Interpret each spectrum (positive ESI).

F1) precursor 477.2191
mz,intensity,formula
118.0863,12,C5H12NO2+
129.1023,28,
140.0706,7,C7H10NO2+
183.1129,23,C9H15N2O2+
185.0924,7,C8H13N2O3+
201.1234,9,C9H17N2O3+
203.1027,61,C8H15N2O4+
213.0871,8,C9H13N2O4+
229.1186,100,C10H17N2O4+
231.0978,73,C9H15N2O5+
247.1292,13,C10H19N2O5+
251.1504,12,C12H19N4O2+
259.0926,8,C10H15N2O6+
360.1407,13,C14H22N3O8+ loss of C5H11NO2
Best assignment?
C19H33N4O10+; most likely C19H32N4O10 as [M+H]+. No structure assigned. Retention 0.6 min.

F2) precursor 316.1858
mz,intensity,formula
116.0707,100,C5H10NO2+
129.1023,15,
157.0974,9,C7H13N2O2+ loss of C7H13NO3
169.1337,11,C9H17N2O+ loss of C5H9NO4
173.1286,90,C8H17N2O2+ loss of C6H9NO3
185.0922,13,C8H13N2O3+ loss of C6H13NO2
194.9740,12,
199.0715,11,C8H11N2O4+ loss of C6H15NO
199.1442,14,C10H19N2O2+ loss of C4H7NO3
201.1234,30,C9H17N2O3+ loss of C5H9NO2
208.9897,37,
217.1296,16,
219.1343,9,C9H19N2O4+ loss of C5H7NO
232.0057,22,
Identity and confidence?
C14H26N3O5+; most likely C14H25N3O5 as [M+H]+. No structure assigned. Retention 0.6 min.

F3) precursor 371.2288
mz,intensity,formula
110.0713,1,
129.0659,2,C5H9N2O2+
129.1023,20,
130.0863,25,C6H12NO2+
147.1129,39,C6H15N2O2+
148.1162,1,
185.0985,1,
192.0327,1,
197.1285,16,C10H17N2O2+ loss of C7H14N2O3
213.1237,1,
225.1236,2,C11H17N2O3+ loss of C6H14N2O2
270.1816,2,C13H24N3O3+ loss of C4H7NO2
353.2185,1,
371.2291,100,precursor
What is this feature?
C17H31N4O5+; most likely C17H30N4O5 as [M+H]+. No structure assigned. Retention 0.6 min.
Structure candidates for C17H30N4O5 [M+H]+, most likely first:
- 0.24 Pyroglutamylisoleucyllysine, CCC(C)C(NC(=O)C1CCC(=O)N1)C(=O)NC(CCCCN)C(=O)O
- 0.18 PyroGlu-Leu-Lys, CC(C)CC(NC(=O)C1CCC(=O)N1)C(=O)NC(CCCCN)C(=O)O
- 0.58 not listed

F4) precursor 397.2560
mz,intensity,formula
110.0714,6,C5H8N3+
156.0769,4,C6H10N3O2+
167.1544,4,C10H19N2+
171.0764,4,C7H11N2O3+
175.1190,9,C6H15N4O2+
182.0812,4,C9H12NO3+
189.0868,4,C7H13N2O4+
195.1494,7,C11H19N2O+
217.0822,6,
223.1443,5,C12H19N2O2+ loss of C6H14N4O2
249.0981,4,
314.1824,21,C13H24N5O4+ loss of C5H9N
380.2294,9,C18H30N5O4+ loss of NH3
397.2561,100,precursor
What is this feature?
C18H33N6O4+; most likely C18H32N6O4 as [M+H]+. No structure assigned. Retention 0.6 min.

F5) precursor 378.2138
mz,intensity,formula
110.0714,12,C5H8N3+
115.0867,12,C5H11N2O+
129.1023,13,
131.0816,33,C5H11N2O2+
167.1544,39,C10H19N2+
168.0769,21,C7H10N3O2+
191.1292,16,C10H15N4+ loss of C8H13NO4
195.1493,56,C11H19N2O+ loss of C7H9N3O3
219.1243,46,C11H15N4O+ loss of C7H13NO3
223.1444,50,C12H19N2O2+ loss of C6H9N3O2
247.1192,47,C12H15N4O2+ loss of C6H13NO2
281.1612,39,C13H21N4O3+ loss of C5H7NO
360.2038,27,C18H26N5O3+ loss of H2O
378.2141,100,precursor
Best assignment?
Best ion formula, uncertain: C18H28N5O4+. Retention 0.6 min.

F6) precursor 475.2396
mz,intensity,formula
102.0551,5,C4H8NO2+
129.1023,16,
130.0500,10,C5H8NO3+
148.0606,15,C5H10NO4+
185.1650,58,C10H21N2O+
199.1077,5,C9H15N2O3+
201.1235,6,C9H17N2O3+
213.1599,18,C11H21N2O2+
217.0823,17,C8H13N2O5+
229.1190,7,C10H17N2O4+
245.0772,14,C9H13N2O6+
263.0877,100,C9H15N2O7+
264.0919,6,
376.1715,13,C15H26N3O8+ loss of C5H9NO
Which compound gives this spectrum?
C20H35N4O9+; most likely C20H34N4O9 as [M+H]+. No structure assigned. Class: Polypeptides. Retention 0.7 min.

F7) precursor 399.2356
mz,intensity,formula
110.0713,2,C5H8N3+
115.0866,3,C5H11N2O+
116.0706,5,C5H10NO2+
158.0925,17,C6H12N3O2+
166.0533,2,C11H6N2+•
175.1190,13,C6H15N4O2+
197.1284,5,C10H17N2O2+
286.1398,2,C12H20N3O5+ loss of C5H11N3
311.2080,3,C15H27N4O3+ loss of C2H4N2O2
339.2021,3,C16H27N4O4+ loss of CH4N2O
381.2248,2,C17H29N6O4+ loss of H2O
381.2500,2,
382.2089,5,C17H28N5O5+ loss of NH3
399.2354,100,precursor
What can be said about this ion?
C17H31N6O5+; most likely C17H30N6O5 as [M+H]+. No structure assigned. Retention 0.7 min.

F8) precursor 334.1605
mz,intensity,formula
129.0659,23,C5H9N2O2+
130.0499,27,C5H8NO3+
132.1019,65,C6H14NO2+
156.0769,19,C6H10N3O2+ loss of C7H14O5
157.0609,51,C6H9N2O3+ loss of C7H15NO4
159.1129,15,C7H15N2O2+ loss of C6H9NO5
175.0714,100,C6H11N2O4+ loss of C7H13NO3
189.1233,22,C8H17N2O3+ loss of C5H7NO4
201.1233,15,C9H17N2O3+ loss of C4H7NO4
203.0662,82,C7H11N2O5+ loss of C6H13NO2
219.1341,22,C9H19N2O4+ loss of C4H5NO3
243.1340,67,C11H19N2O4+ loss of C2H5NO3
270.1450,22,C12H20N3O4+ loss of CH2O2 + H2O
271.0450,26,
Best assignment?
C13H24N3O7+; most likely C13H23N3O7 as [M+H]+. No structure assigned. Retention 0.8 min.

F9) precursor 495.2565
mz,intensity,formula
110.0714,16,C5H8N3+
132.1021,6,C6H14NO2+
156.0769,4,C6H10N3O2+
194.0923,3,
209.0925,3,
221.1035,9,C10H13N4O2+
229.1550,21,C11H21N2O3+
239.1140,27,C10H15N4O3+
249.0985,33,C11H13N4O3+
250.0824,3,
250.1023,3,
267.1090,100,C11H15N4O4+
268.1126,7,
495.2571,5,precursor
Annotation?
The ion is C22H35N6O7+. Retention 0.8 min.

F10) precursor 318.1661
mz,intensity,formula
102.0550,9,C4H8NO2+
124.0394,13,C6H6NO2+ loss of C7H18N2O4
132.1020,42,C6H14NO2+ loss of C7H10N2O4
141.0659,72,C6H9N2O2+ loss of C7H15NO4
143.1179,7,C7H15N2O+ loss of C6H9NO5
158.0813,7,C7H12NO3+ loss of C6H12N2O3
159.0765,100,C6H11N2O3+ loss of C7H13NO3
167.0816,5,C8H11N2O2+ loss of C5H13NO4
187.0714,64,C7H11N2O4+ loss of C6H13NO2
189.1233,9,C8H17N2O3+ loss of C5H7NO3
197.1281,5,C10H17N2O2+ loss of C3H7NO4
201.1233,17,C9H17N2O3+ loss of C4H7NO3
243.1341,10,C11H19N2O4+ loss of C2H5NO2
247.1289,24,C10H19N2O5+ loss of C3H5NO
Annotation?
C13H24N3O6+; most likely C13H23N3O6 as [M+H]+. No structure assigned. Retention 0.9 min.

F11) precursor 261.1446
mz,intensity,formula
130.0499,16,C5H8NO3+ loss of C6H13NO2
132.1019,100,C6H14NO2+ loss of C5H7NO3
133.1051,4,
167.0815,15,C8H11N2O2+ loss of C3H10O3
170.1176,3,
195.0764,10,C9H11N2O3+ loss of C2H10O2
198.1124,27,C10H16NO3+ loss of CH5NO2
199.1158,2,
213.0870,4,
243.1340,3,
244.1180,29,C11H18NO5+ loss of NH3
245.1216,2,
261.1446,23,precursor
Identity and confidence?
The ion is C11H21N2O5+. Class: Carboxylic acids and derivatives. Retention 0.9 min.

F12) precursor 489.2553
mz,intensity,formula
130.0499,4,
132.1019,68,C6H14NO2+
133.1054,2,
167.0816,2,
198.1125,8,C10H16NO3+
243.1339,3,
244.1181,14,C11H18NO5+
261.1446,100,C11H21N2O5+
262.1483,8,
Best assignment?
The ion is C21H37N4O9+. Retention 1.0 min.

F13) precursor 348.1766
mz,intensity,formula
129.0659,17,C5H9N2O2+
132.1019,49,C6H14NO2+
136.0618,17,
144.0656,16,C6H10NO3+
145.0972,10,C6H13N2O2+
171.0765,71,C7H11N2O3+ loss of C7H15NO4
173.1284,9,C8H17N2O2+ loss of C6H9NO5
189.0870,96,C7H13N2O4+ loss of C7H13NO3
199.0712,13,C8H11N2O4+ loss of C6H15NO3
201.1233,20,C9H17N2O3+ loss of C5H9NO4
217.0820,100,C8H13N2O5+ loss of C6H13NO2
247.1290,35,C10H19N2O5+ loss of C4H7NO2
257.1497,22,C12H21N2O4+ loss of C2H5NO3
285.0761,13,
What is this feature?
C14H26N3O7+; most likely C14H25N3O7 as [M+H]+. No structure assigned. Retention 1.0 min.

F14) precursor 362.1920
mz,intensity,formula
132.1019,9,C6H14NO2+
140.0706,14,C7H10NO2+
168.0656,14,C8H10NO3+ loss of C7H18N2O4
170.0448,7,C7H8NO4+ loss of C8H20N2O3
185.0920,14,C8H13N2O3+ loss of C7H15NO4
187.1441,15,C9H19N2O2+ loss of C6H9NO5
197.1284,4,
203.1025,100,C8H15N2O4+ loss of C7H13NO3
204.1065,5,
213.0867,4,C9H13N2O4+ loss of C6H15NO3
215.1393,4,
231.0976,56,C9H15N2O5+ loss of C6H13NO2
232.1013,4,
243.1341,14,C11H19N2O4+ loss of C4H9NO3
Which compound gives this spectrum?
C15H28N3O7+; most likely C15H27N3O7 as [M+H]+. No structure assigned. Retention 1.0 min.

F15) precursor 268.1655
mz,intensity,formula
125.0709,3,
126.0913,2,
209.1285,98,C11H17N2O2+ loss of C2H5NO
210.1319,7,
226.1550,53,C11H20N3O2+ loss of C2H2O
227.1586,4,
250.1551,4,C13H20N3O2+ loss of H2O
268.1656,100,precursor
Identity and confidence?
The ion is C13H22N3O3+. Class: Carboxylic acids and derivatives. Retention 1.1 min.

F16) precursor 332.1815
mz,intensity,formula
102.0550,16,C4H8NO2+
118.0863,14,C5H12NO2+
129.1022,9,
132.1019,18,C6H14NO2+
155.0815,29,C7H11N2O2+ loss of C7H15NO4
169.0972,23,C8H13N2O2+ loss of C6H13NO4
173.0922,94,C7H13N2O3+ loss of C7H13NO3
187.1078,100,C8H15N2O3+ loss of C6H11NO3
187.1440,8,C9H19N2O2+ loss of C5H7NO4
197.1284,7,C10H17N2O2+ loss of C4H9NO4
201.0870,45,C8H13N2O4+ loss of C6H13NO2
215.1028,48,C9H15N2O4+ loss of C5H11NO2
233.1133,34,C9H17N2O5+ loss of C5H9NO
243.1341,12,C11H19N2O4+ loss of C3H7NO2
Annotation?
C14H26N3O6+; most likely C14H25N3O6 as [M+H]+. No structure assigned. Retention 1.1 min.

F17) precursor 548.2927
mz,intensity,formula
120.0655,33,C4H10NO3+
129.1020,6,
173.1285,74,C8H17N2O2+
183.1128,13,C9H15N2O2+
201.1233,100,C9H17N2O3+
202.1266,8,
211.1077,8,C10H15N2O3+
219.1338,7,C9H19N2O4+
229.1183,22,C10H17N2O4+
261.1439,8,C11H21N2O5+
288.1917,8,C13H26N3O4+
312.1556,25,C14H22N3O5+
330.1660,71,C14H24N3O6+
331.1699,8,
What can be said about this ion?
C23H42N5O10+; most likely C23H41N5O10 as [M+H]+. No structure assigned. Retention 1.2 min.
Structure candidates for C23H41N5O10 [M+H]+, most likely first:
- 0.11 CC(C)C(NC(=O)C(CCC(=O)O)NC(=O)C(NC(=O)C(N)C(C)O)C(C)C)C(=O)NC(C(=O)O)C(C)O (in silico)
- 0.89 not listed

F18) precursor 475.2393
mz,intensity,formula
133.0608,8,C4H9N2O3+
134.0449,14,C4H8NO4+
136.0757,8,C8H10NO+
147.0764,6,C5H11N2O3+
185.1650,7,C10H21N2O+
199.1805,100,C11H23N2O+
200.1838,7,
203.0663,11,C7H11N2O5+
227.1755,19,C12H23N2O2+
229.1187,10,C10H17N2O4+
244.0928,12,C9H14N3O5+
247.1291,6,C10H19N2O5+
249.0719,93,C8H13N2O7+
362.1552,9,C14H24N3O8+ loss of C6H11NO
Annotation?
C20H35N4O9+; most likely C20H34N4O9 as [M+H]+. No structure assigned. Retention 1.2 min.

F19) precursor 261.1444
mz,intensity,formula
107.0491,10,C7H7O+ loss of C4H14N2O4
130.0499,14,C5H8NO3+ loss of C6H13NO2
132.1019,100,C6H14NO2+ loss of C5H7NO3
136.0757,40,C8H10NO+ loss of C3H11NO4
155.0815,10,C7H11N2O2+ loss of C4H10O3
197.1284,75,C10H17N2O2+ loss of CH2O2 + H2O
198.1124,18,C10H16NO3+ loss of CH5NO2
198.1318,6,
203.0814,5,
233.1285,16,
243.1340,20,C11H19N2O4+ loss of H2O
244.1181,20,C11H18NO5+ loss of NH3
245.0922,10,
261.1438,17,precursor
Annotation?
The ion is C11H21N2O5+. Class: Carboxylic acids and derivatives. May be an in-source fragment. Retention 1.4 min.

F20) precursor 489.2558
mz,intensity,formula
129.1022,12,
148.0604,60,C5H10NO4+
175.0342,46,C5H7N2O5+
197.1285,16,C10H17N2O2+
201.1234,10,C9H17N2O3+
215.1392,62,C10H19N2O3+
225.1235,14,C11H17N2O3+
229.1183,19,C10H17N2O4+
243.1341,61,C11H19N2O4+
247.1289,100,C10H19N2O5+
248.1326,8,
261.1447,22,C11H21N2O5+
296.1969,9,C15H26N3O3+ loss of C6H11NO6
324.1922,8,C16H26N3O4+ loss of C5H11NO5
Annotation?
C21H37N4O9+; most likely C21H36N4O9 as [M+H]+. No structure assigned. Class: Polypeptides. Retention 1.4 min.

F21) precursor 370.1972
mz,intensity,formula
129.1023,5,
130.0498,8,C5H8NO3+
147.0764,13,C5H11N2O3+
160.0603,4,C6H10NO4+
167.1543,100,C10H19N2+
168.1578,6,
195.1492,90,C11H19N2O+ loss of C6H9NO5
196.1526,7,
197.1283,5,C10H17N2O2+ loss of C7H11NO4
223.1441,89,C12H19N2O2+ loss of C5H9NO4
224.1478,7,
273.1444,34,C12H21N2O5+ loss of C5H7NO
301.0477,3,
370.1972,46,precursor
What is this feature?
C17H28N3O6+; most likely C17H27N3O6 as [M+H]+. No structure assigned. Retention 1.4 min.

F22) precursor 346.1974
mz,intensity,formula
102.0550,7,C4H8NO2+
106.0499,15,C3H8NO3+
118.0862,6,C5H12NO2+
175.1077,6,C7H15N2O3+ loss of C8H13NO3
183.1128,16,C9H15N2O2+ loss of C6H13NO4
197.1284,8,C10H17N2O2+ loss of C5H11NO4
199.1804,7,C11H23N2O+ loss of C4H5NO5
201.1233,100,C9H17N2O3+ loss of C6H11NO3
202.1270,5,
229.1184,97,C10H17N2O4+ loss of C5H11NO2
230.1222,7,
233.1132,6,C9H17N2O5+ loss of C6H11NO
247.1289,6,C10H19N2O5+ loss of C5H9NO
312.1555,5,C14H22N3O5+ loss of CH6O
Which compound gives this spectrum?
C15H28N3O6+; most likely C15H27N3O6 as [M+H]+. No structure assigned. Retention 1.4 min.
Structure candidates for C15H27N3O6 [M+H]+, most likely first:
- 0.10 Val-Glu-Val, CC(C)C(N)C(=O)NC(CCC(=O)O)C(=O)NC(C(=O)O)C(C)C
- 0.04 Glu-Val-Val, CC(C)C(NC(=O)C(NC(=O)C(N)CCC(=O)O)C(C)C)C(=O)O
- 0.86 not listed

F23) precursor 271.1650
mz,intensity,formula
112.0757,100,C6H10NO+ loss of C7H13NO3
112.1120,2,
113.0790,3,
174.1125,14,C8H16NO3+ loss of C5H7NO
225.1598,13,C12H21N2O2+ loss of CH2O2
253.1547,5,C13H21N2O3+ loss of H2O
271.1650,62,precursor
Identity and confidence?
C13H23N2O4+; most likely C13H22N2O4 as [M+H]+. No structure assigned. Class: Carboxylic acids and derivatives. Retention 1.4 min.

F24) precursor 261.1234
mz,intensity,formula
107.0491,9,C7H7O+ loss of C7H10N2O2
130.0499,2,C5H8NO3+ loss of C9H9N
132.1019,21,
136.0757,44,C8H10NO+ loss of C6H7NO2
137.0790,2,
147.0440,4,C9H7O2+ loss of C5H10N2O
155.0815,9,C7H11N2O2+ loss of C7H6O
197.1284,21,
198.1125,4,
233.1285,12,C13H17N2O2+ loss of CO
243.1340,5,
244.1181,4,
245.0920,2,C13H13N2O3+ loss of CH4
261.1234,100,precursor
What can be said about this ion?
[M+H]+ of C14H16N2O3: cyclo(tyrosyl-prolyl), O=C1NC(Cc2ccc(O)cc2)C(=O)N2CCCC12, or an isomer much like it. Class: Carboxylic acids and derivatives. Retention 1.5 min.
Structure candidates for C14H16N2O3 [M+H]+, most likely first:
- 0.50 cyclo(tyrosyl-prolyl), O=C1NC(Cc2ccc(O)cc2)C(=O)N2CCCC12
- 0.50 not listed

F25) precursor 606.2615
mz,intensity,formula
130.0500,17,C5H8NO3+
199.0713,15,C8H11N2O4+
203.1026,35,C8H15N2O4+
217.0821,70,C8H13N2O5+
228.0500,9,C9H10NO6+
231.0977,33,C9H15N2O5+
243.1338,8,C11H19N2O4+
245.0769,100,C9H13N2O6+
263.0878,8,C9H15N2O7+
328.1142,8,C13H18N3O7+
356.1089,8,C14H18N3O8+
358.1612,10,C15H24N3O7+
376.1718,19,C15H26N3O8+
475.1675,8,C18H27N4O11+ loss of C6H13NO2
Annotation?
C24H40N5O13+; most likely C24H39N5O13 as [M+H]+. No structure assigned. Retention 1.5 min.

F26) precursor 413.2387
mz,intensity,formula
110.0713,12,C5H8N3+
126.0549,12,C6H8NO2+
129.1021,9,
171.1131,9,C8H15N2O2+
182.0924,21,C8H12N3O2+
199.1077,35,C9H15N2O3+
213.1235,11,C10H17N2O3+
219.1340,20,C9H19N2O4+ loss of C10H14N2O2
296.1602,11,C14H22N3O4+ loss of C5H11NO2
298.1763,10,C14H24N3O4+ loss of C5H9NO2
314.1713,21,C14H24N3O5+ loss of C5H9NO
316.1867,60,C14H26N3O5+ loss of C5H7NO
395.2278,9,C19H31N4O5+ loss of H2O
413.2393,100,precursor
What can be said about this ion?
C19H33N4O6+; most likely C19H32N4O6 as [M+H]+. No structure assigned. Class: Polypeptides. Retention 1.5 min.
Structure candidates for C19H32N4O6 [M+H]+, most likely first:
- 0.20 CC(C)C(NC(=O)C(NC(=O)C1CCCN1C(=O)C1CCCN1)C(C)O)C(=O)O (in silico)
- 0.80 not listed

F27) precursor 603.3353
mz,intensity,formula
129.1022,80,
199.1804,12,C11H23N2O+
217.0820,17,C8H13N2O5+
228.1708,16,C11H22N3O2+
245.0769,49,C9H13N2O6+
325.1871,11,
343.1977,49,
344.1451,11,C14H22N3O7+
376.1718,17,C15H26N3O8+
378.1143,16,C13H20N3O10+
472.2404,12,C20H34N5O8+ loss of C6H13NO2
475.2402,15,C20H35N4O9+ loss of C6H12N2O
490.2510,11,C20H36N5O9+ loss of C6H11NO
603.3352,100,precursor
Best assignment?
C26H47N6O10+; most likely C26H46N6O10 as [M+H]+. No structure assigned. Retention 1.6 min.

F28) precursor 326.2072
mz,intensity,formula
116.0706,18,C5H10NO2+
153.1387,3,
183.1492,100,C10H19N2O+ loss of C6H9NO3
184.1526,6,
209.1285,3,
211.1441,42,C11H19N2O2+ loss of C5H9NO2
212.1478,3,
229.1548,14,C11H21N2O3+ loss of C5H7NO
326.2075,8,precursor
Best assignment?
C16H28N3O4+; most likely C16H27N3O4 as [M+H]+. No structure assigned. Retention 1.6 min.
Structure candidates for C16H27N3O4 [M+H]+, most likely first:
- 0.47 Pro-Ile-Pro, CCC(C)C(NC(=O)C1CCCN1)C(=O)N1CCCC1C(=O)O
- 0.14 Pro-Leu-Pro, CC(C)CC(NC(=O)C1CCCN1)C(=O)N1CCCC1C(=O)O
- 0.39 not listed

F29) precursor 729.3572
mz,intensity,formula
124.0870,34,C6H10N3+
227.1141,100,C9H15N4O3+
242.1292,12,C14H16N3O+
261.1235,10,C14H17N2O3+
263.1140,9,C12H15N4O3+
270.1244,10,C15H16N3O2+
281.1246,14,C12H17N4O4+
338.1464,18,C14H20N5O5+
356.1571,31,C14H22N5O6+
566.2936,19,C25H40N7O8+ loss of C9H9NO2
626.3303,17,C31H44N7O7+ loss of C3H5NO3
654.3250,19,C32H44N7O8+ loss of C2H5NO2
711.3477,9,C34H47N8O9+ loss of H2O
729.3565,71,precursor
What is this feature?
C34H49N8O10+; most likely C34H48N8O10 as [M+H]+. No structure assigned. Retention 1.6 min.

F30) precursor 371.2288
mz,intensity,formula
127.0866,25,C6H11N2O+
129.1022,100,
132.1019,4,C6H14NO2+
155.0815,44,C7H11N2O2+
195.1128,4,
222.1238,27,C11H16N3O2+ loss of C6H15NO3
223.1079,8,C11H15N2O3+ loss of C6H16N2O2
226.1551,10,C11H20N3O2+ loss of C6H11NO3
240.1343,96,C11H18N3O3+ loss of C6H13NO2
241.1380,7,
254.1500,15,C12H20N3O3+ loss of C5H11NO2
258.1450,29,C11H20N3O4+ loss of C6H11NO
353.2185,8,C17H29N4O4+ loss of H2O
371.2290,55,precursor
Identity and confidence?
C17H31N4O5+; most likely C17H30N4O5 as [M+H]+. No structure assigned. Retention 1.6 min.

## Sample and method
Organism: Mycobacterium sp. BK558
Acquired on: Q Exactive
Sample metadata: method: C18 reverse phase, positive mode, Q Exactive; medium: R2A; extract: methanol-water (1:1); strain: Mycobacterium sp. BK558; material: culture supernatant
Study: Populus trees 153 microbial isolates
Accession: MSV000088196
